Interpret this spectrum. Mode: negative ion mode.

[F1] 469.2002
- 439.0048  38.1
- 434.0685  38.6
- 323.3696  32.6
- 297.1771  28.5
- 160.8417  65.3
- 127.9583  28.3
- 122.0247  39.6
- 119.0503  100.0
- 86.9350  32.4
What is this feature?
Unknown. Energy setting: 27.5.

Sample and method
Species named by the depositors: Scutellaria barbata
Mass spectrometer: Q Exactive
Study: Reference metabolome of Scutellaria barbata, several tissues, redundant spectra removed
